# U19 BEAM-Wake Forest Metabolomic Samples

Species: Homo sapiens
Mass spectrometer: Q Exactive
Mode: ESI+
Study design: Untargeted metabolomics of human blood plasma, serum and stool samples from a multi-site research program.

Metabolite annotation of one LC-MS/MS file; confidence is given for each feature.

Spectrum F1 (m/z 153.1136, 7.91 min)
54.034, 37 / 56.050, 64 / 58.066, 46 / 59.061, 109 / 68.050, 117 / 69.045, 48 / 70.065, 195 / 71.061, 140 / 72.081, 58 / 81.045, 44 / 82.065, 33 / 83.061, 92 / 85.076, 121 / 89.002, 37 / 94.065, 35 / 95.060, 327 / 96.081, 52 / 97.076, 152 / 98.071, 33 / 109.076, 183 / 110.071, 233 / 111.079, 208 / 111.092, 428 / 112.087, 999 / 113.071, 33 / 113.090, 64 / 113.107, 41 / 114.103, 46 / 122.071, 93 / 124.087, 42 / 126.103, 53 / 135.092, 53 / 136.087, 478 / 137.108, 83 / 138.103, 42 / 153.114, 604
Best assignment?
Composition C7H13N4+; not identified further. Confidence 1.00.
Peak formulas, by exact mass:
  153.114 = C7H13N4+ precursor
  136.087 = C7H10N3+ loss of NH3
  126.103 = C6H12N3+ loss of HCN
  124.087 = C6H10N3+ loss of CH3N
  122.071 = C6H8N3+ loss of CH5N
  114.103 = C5H12N3+ loss of C2HN
  113.107 = C6H13N2+ loss of CN2
  112.087 = C5H10N3+ loss of C2H3N
  111.092 = C6H11N2+ loss of CH2N2
  110.071 = C5H8N3+ loss of C2H5N
  109.076 = C6H9N2+ loss of CH4N2
  97.076 = C5H9N2+ loss of C2H4N2
  96.081 = C6H10N+ loss of CH3N3
  95.060 = C5H7N2+ loss of C2H6N2
  85.076 = C4H9N2+ loss of C3H4N2
  83.061 = C4H7N2+ loss of C3H6N2
  81.045 = C4H5N2+ loss of C3H8N2
  72.081 = C4H10N+ loss of C3H3N3
  71.061 = C3H7N2+ loss of C4H6N2
  70.065 = C4H8N+ loss of C3H5N3
  69.045 = C3H5N2+ loss of C4H8N2
  68.050 = C4H6N+ loss of C3H7N3
  59.061 = C2H7N2+ loss of C5H6N2
  58.066 = C3H8N+ loss of C4H5N3
  56.050 = C3H6N+ loss of C4H7N3

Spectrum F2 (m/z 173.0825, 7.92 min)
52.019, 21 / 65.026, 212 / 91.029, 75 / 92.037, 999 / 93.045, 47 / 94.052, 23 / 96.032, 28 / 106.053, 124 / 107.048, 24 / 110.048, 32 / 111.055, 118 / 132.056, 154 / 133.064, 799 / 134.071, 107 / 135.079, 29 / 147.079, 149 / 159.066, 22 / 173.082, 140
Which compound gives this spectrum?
Composition C9H9N4+; not identified further. May be an in-source fragment. Confidence 0.92.
Peak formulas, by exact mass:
  173.082 = C9H9N4+ precursor
  147.079 = C8H9N3+•
  134.071 = C7H8N3+ loss of C2HN
  133.064 = C7H7N3+•
  132.056 = C7H6N3+ loss of C2H3N
  106.053 = C6H6N2+•
  93.045 = C5H5N2+ loss of C4H4N2
  92.037 = C5H4N2+•
  91.029 = C5H3N2+ loss of C4H6N2
  65.026 = C4H3N+•

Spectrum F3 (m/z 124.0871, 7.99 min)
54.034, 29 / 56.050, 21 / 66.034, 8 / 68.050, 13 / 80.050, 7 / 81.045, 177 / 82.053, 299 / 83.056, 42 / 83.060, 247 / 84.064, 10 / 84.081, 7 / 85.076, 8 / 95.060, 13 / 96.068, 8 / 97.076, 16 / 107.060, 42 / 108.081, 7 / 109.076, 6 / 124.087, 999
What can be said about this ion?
Composition C6H10N3+; not identified further. Confidence 1.00.
Peak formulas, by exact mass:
  124.087 = C6H10N3+ precursor
  107.060 = C6H7N2+ loss of NH3
  97.076 = C5H9N2+ loss of HCN
  95.060 = C5H7N2+ loss of CH3N
  83.060 = C4H7N2+ loss of C2H3N
  81.045 = C4H5N2+ loss of C2H5N
  68.050 = C4H6N+ loss of C2H4N2
  56.050 = C3H6N+ loss of C3H4N2
  54.034 = C3H4N+ loss of C3H6N2

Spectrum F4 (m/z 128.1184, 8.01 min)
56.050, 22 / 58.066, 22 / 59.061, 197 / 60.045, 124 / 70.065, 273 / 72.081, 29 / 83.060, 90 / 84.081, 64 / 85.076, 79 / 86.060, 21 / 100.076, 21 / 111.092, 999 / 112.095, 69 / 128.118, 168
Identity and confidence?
Composition C6H14N3+; not identified further. Confidence 1.00.
Ranked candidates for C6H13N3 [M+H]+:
  2-(2-methyl-4,5-dihydroimidazol-1-yl)ethanamine, CC1=NCCN1CCN, p=0.10
  something else, p=0.90
Peak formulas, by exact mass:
  128.118 = C6H14N3+ precursor
  111.092 = C6H11N2+ loss of NH3
  85.076 = C4H9N2+ loss of C2H5N
  84.081 = C5H10N+ loss of CH4N2
  83.060 = C4H7N2+ loss of C2H7N
  70.065 = C4H8N+ loss of C2H6N2
  59.061 = C2H7N2+ loss of C4H7N

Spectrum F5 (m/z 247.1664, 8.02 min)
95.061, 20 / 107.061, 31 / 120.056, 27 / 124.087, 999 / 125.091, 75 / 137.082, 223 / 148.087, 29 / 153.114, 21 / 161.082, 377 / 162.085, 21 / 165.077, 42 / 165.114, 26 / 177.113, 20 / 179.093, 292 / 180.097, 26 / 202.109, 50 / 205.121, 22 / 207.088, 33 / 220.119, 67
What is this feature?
Composition C12H19N6+; not identified further. Confidence 0.97.
Peak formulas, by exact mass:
  202.109 = C10H12N5+ loss of C2H7N
  161.082 = C8H9N4+ loss of C4H10N2
  137.082 = C6H9N4+
  124.087 = C6H10N3+

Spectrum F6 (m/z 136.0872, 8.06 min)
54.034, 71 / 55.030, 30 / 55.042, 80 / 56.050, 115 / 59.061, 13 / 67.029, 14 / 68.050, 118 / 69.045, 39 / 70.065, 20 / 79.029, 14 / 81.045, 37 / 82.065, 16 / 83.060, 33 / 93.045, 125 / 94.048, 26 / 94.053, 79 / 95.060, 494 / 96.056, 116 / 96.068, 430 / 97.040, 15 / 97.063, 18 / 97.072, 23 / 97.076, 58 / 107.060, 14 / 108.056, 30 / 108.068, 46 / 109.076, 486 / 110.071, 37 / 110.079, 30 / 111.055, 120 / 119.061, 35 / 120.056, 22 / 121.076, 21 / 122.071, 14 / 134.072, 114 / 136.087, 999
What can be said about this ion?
Composition C7H10N3+; not identified further. Confidence 0.94.
Peak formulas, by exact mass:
  136.087 = C7H10N3+ precursor
  120.056 = C6H6N3+ loss of CH4
  119.061 = C7H7N2+ loss of NH3
  110.071 = C5H8N3+ loss of C2H2
  109.076 = C6H9N2+ loss of HCN
  108.056 = C5H6N3+ loss of C2H4
  97.076 = C5H9N2+ loss of C2HN
  96.056 = C4H6N3+ loss of C3H4
  95.060 = C5H7N2+ loss of C2H3N
  94.053 = C5H6N2+•
  93.045 = C5H5N2+ loss of C2H5N
  83.060 = C4H7N2+ loss of C3H3N
  81.045 = C4H5N2+ loss of C3H5N
  69.045 = C3H5N2+ loss of C4H5N
  68.050 = C4H6N+ loss of C3H4N2
  56.050 = C3H6N+ loss of C4H4N2
  55.030 = C2H3N2+ loss of C5H7N
  54.034 = C3H4N+ loss of C4H6N2

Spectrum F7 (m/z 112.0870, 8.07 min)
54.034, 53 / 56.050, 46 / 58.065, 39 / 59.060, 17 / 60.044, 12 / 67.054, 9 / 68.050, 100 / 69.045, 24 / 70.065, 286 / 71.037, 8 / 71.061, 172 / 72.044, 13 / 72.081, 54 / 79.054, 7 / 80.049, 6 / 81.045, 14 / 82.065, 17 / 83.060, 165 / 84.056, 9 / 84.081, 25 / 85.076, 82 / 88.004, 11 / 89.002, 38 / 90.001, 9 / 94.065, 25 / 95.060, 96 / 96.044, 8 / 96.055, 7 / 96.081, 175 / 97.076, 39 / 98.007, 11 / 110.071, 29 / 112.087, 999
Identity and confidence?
Composition C5H10N3+; not identified further. Confidence 1.00.
Peak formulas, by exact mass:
  112.087 = C5H10N3+ precursor
  95.060 = C5H7N2+ loss of NH3
  85.076 = C4H9N2+ loss of HCN
  83.060 = C4H7N2+ loss of CH3N
  81.045 = C4H5N2+ loss of CH5N
  72.081 = C4H10N+ loss of CN2
  71.061 = C3H7N2+ loss of C2H3N
  70.065 = C4H8N+ loss of CH2N2
  69.045 = C3H5N2+ loss of C2H5N
  68.050 = C4H6N+ loss of CH4N2
  59.060 = C2H7N2+ loss of C3H3N
  58.065 = C3H8N+ loss of C2H2N2
  56.050 = C3H6N+ loss of C2H4N2
  54.034 = C3H4N+ loss of C2H6N2

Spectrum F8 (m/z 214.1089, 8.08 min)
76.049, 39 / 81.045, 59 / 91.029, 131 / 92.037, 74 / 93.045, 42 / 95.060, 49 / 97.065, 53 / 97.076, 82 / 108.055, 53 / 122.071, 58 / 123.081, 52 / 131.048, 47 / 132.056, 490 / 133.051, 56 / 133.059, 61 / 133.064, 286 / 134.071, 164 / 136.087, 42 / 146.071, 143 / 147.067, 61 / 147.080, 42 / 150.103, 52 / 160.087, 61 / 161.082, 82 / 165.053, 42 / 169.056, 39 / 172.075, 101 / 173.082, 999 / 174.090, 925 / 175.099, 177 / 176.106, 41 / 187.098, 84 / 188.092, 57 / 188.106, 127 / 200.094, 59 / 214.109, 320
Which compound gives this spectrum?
Composition C11H12N5+; not identified further. Confidence 0.96.
Peak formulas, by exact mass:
  214.109 = C11H12N5+ precursor
  200.094 = C10H10N5+ loss of CH2
  188.106 = C10H12N4+•
  187.098 = C10H11N4+ loss of HCN
  175.099 = C9H11N4+ loss of C2HN
  174.090 = C9H10N4+•
  173.082 = C9H9N4+ loss of C2H3N
  172.075 = C9H8N4+•
  161.082 = C8H9N4+ loss of C3H3N
  160.087 = C9H10N3+ loss of C2H2N2
  147.067 = C7H7N4+ loss of C4H5N
  146.071 = C8H8N3+ loss of C3H4N2
  136.087 = C7H10N3+ loss of C4H2N2
  134.071 = C7H8N3+ loss of C4H4N2
  133.064 = C7H7N3+•
  133.051 = C6H5N4+ loss of C5H7N
  132.056 = C7H6N3+ loss of C4H6N2
  122.071 = C6H8N3+ loss of C5H4N2
  108.055 = C5H6N3+
  97.076 = C5H9N2+
  95.060 = C5H7N2+
  93.045 = C5H5N2+
  91.029 = C5H3N2+
  81.045 = C4H5N2+

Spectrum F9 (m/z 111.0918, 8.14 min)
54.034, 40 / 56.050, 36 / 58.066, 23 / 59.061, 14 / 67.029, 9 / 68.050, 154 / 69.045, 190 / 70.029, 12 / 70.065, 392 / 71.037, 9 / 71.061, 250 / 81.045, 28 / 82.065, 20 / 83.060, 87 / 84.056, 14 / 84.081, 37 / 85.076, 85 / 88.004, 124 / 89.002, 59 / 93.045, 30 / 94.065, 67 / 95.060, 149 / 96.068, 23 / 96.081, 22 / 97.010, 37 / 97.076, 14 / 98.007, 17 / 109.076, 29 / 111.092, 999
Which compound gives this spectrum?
Composition C6H11N2+; not identified further. Confidence 1.00.
Peak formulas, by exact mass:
  111.092 = C6H11N2+ precursor
  95.060 = C5H7N2+ loss of CH4
  94.065 = C6H8N+ loss of NH3
  85.076 = C4H9N2+ loss of C2H2
  84.081 = C5H10N+ loss of HCN
  83.060 = C4H7N2+ loss of C2H4
  82.065 = C5H8N+ loss of CH3N
  81.045 = C4H5N2+ loss of C2H6
  71.061 = C3H7N2+ loss of C3H4
  70.065 = C4H8N+ loss of C2H3N
  69.045 = C3H5N2+ loss of C3H6
  68.050 = C4H6N+ loss of C2H5N
  58.066 = C3H8N+ loss of C3H3N
  56.050 = C3H6N+ loss of C3H5N
  54.034 = C3H4N+ loss of C3H7N

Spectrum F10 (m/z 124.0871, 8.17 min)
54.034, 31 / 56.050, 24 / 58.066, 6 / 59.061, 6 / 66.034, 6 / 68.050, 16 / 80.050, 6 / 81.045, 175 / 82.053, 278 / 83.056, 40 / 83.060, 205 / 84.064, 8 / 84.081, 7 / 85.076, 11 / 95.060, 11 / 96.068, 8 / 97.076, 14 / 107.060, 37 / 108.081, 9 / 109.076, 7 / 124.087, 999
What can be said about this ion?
Composition C6H10N3+; not identified further. Confidence 1.00.
Peak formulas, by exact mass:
  124.087 = C6H10N3+ precursor
  107.060 = C6H7N2+ loss of NH3
  97.076 = C5H9N2+ loss of HCN
  95.060 = C5H7N2+ loss of CH3N
  85.076 = C4H9N2+ loss of C2HN
  83.060 = C4H7N2+ loss of C2H3N
  81.045 = C4H5N2+ loss of C2H5N
  68.050 = C4H6N+ loss of C2H4N2
  56.050 = C3H6N+ loss of C3H4N2
  54.034 = C3H4N+ loss of C3H6N2

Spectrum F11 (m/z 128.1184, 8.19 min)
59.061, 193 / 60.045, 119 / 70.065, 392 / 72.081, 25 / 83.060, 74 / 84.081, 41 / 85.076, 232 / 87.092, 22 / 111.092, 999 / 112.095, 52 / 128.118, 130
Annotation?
Composition C6H14N3+; not identified further. Confidence 1.00.
Ranked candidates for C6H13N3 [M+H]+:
  2-(2-methyl-4,5-dihydroimidazol-1-yl)ethanamine, CC1=NCCN1CCN, p=0.10
  something else, p=0.90
Peak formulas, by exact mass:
  128.118 = C6H14N3+ precursor
  111.092 = C6H11N2+ loss of NH3
  85.076 = C4H9N2+ loss of C2H5N
  84.081 = C5H10N+ loss of CH4N2
  83.060 = C4H7N2+ loss of C2H7N
  70.065 = C4H8N+ loss of C2H6N2
  59.061 = C2H7N2+ loss of C4H7N

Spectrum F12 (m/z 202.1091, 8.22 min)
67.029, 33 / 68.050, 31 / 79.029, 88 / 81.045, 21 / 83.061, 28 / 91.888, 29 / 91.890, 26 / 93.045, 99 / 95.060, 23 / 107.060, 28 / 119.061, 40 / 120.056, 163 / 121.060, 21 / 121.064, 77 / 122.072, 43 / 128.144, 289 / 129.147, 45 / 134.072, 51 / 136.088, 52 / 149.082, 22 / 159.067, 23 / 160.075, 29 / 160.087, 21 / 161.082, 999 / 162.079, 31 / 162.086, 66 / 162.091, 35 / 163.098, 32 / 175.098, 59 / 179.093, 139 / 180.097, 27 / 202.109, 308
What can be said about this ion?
Composition C10H12N5+; not identified further. Confidence 0.98.
Peak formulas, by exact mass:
  202.109 = C10H12N5+ precursor
  175.098 = C9H11N4+ loss of HCN
  161.082 = C8H9N4+ loss of C2H3N
  136.088 = C7H10N3+ loss of C3H2N2
  134.072 = C7H8N3+ loss of C3H4N2
  122.072 = C6H8N3+ loss of C4H4N2
  120.056 = C6H6N3+ loss of C4H6N2
  119.061 = C7H7N2+ loss of C3H5N3
  93.045 = C5H5N2+
  79.029 = C4H3N2+

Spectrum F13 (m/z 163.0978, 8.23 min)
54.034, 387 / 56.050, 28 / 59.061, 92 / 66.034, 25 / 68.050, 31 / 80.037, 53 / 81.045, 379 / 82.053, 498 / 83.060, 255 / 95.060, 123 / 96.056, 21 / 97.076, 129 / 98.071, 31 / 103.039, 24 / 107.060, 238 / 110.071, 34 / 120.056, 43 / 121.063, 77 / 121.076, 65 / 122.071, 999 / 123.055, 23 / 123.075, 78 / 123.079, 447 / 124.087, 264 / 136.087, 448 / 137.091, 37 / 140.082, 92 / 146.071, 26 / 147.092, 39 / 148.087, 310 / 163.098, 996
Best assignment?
Composition C8H11N4+; not identified further. Confidence 1.00.
Peak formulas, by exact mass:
  163.098 = C8H11N4+ precursor
  136.087 = C7H10N3+ loss of HCN
  124.087 = C6H10N3+ loss of C2HN
  123.079 = C6H9N3+•
  122.071 = C6H8N3+ loss of C2H3N
  121.076 = C7H9N2+ loss of CH2N2
  120.056 = C6H6N3+ loss of C2H5N
  107.060 = C6H7N2+ loss of C2H4N2
  97.076 = C5H9N2+ loss of C3H2N2
  95.060 = C5H7N2+ loss of C3H4N2
  83.060 = C4H7N2+ loss of C4H4N2
  81.045 = C4H5N2+ loss of C4H6N2
  59.061 = C2H7N2+
  54.034 = C3H4N+

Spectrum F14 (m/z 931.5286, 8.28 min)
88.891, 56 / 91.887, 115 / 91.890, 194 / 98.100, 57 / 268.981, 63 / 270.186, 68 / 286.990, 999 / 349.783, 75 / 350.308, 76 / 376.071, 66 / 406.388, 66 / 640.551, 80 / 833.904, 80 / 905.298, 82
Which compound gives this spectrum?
Unknown.

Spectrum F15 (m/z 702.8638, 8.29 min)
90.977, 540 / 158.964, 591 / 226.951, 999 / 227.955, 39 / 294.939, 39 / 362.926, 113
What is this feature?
No annotation.

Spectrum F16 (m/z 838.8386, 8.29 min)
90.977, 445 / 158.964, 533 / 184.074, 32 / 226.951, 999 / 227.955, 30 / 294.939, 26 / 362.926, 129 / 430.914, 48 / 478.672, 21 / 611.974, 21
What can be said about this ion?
Not annotated.

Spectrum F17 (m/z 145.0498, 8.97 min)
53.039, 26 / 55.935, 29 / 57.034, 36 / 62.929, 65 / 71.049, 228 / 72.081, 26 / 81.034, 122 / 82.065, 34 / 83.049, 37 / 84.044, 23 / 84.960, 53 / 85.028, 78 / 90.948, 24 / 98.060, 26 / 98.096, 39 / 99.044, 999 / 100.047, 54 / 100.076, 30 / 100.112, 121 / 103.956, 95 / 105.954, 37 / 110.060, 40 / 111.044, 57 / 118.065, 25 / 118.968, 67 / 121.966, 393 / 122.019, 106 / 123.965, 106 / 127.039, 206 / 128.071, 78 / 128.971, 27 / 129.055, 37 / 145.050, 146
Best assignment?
Composition C6H9O4+; not identified further. Confidence 1.00.
Peak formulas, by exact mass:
  145.050 = C6H9O4+ precursor
  127.039 = C6H7O3+ loss of H2O
  99.044 = C5H7O2+ loss of CH2O2
  85.028 = C4H5O2+ loss of C2H4O2
  81.034 = C5H5O+ loss of CH2O2 + H2O
  71.049 = C4H7O+ loss of C2H2O3

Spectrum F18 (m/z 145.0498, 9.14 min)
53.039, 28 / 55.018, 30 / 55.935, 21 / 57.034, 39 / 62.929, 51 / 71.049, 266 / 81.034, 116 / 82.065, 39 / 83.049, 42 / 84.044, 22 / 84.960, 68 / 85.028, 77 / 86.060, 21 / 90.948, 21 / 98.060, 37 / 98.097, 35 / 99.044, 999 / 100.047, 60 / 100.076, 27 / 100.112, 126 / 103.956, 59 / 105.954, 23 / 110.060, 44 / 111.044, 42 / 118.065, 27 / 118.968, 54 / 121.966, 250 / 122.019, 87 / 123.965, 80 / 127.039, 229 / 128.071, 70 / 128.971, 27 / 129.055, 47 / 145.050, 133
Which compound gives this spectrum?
Composition C6H9O4+; not identified further. Confidence 1.00.
Peak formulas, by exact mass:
  145.050 = C6H9O4+ precursor
  127.039 = C6H7O3+ loss of H2O
  99.044 = C5H7O2+ loss of CH2O2
  85.028 = C4H5O2+ loss of C2H4O2
  83.049 = C5H7O+ loss of CH2O3
  81.034 = C5H5O+ loss of CH2O2 + H2O
  71.049 = C4H7O+ loss of C2H2O3
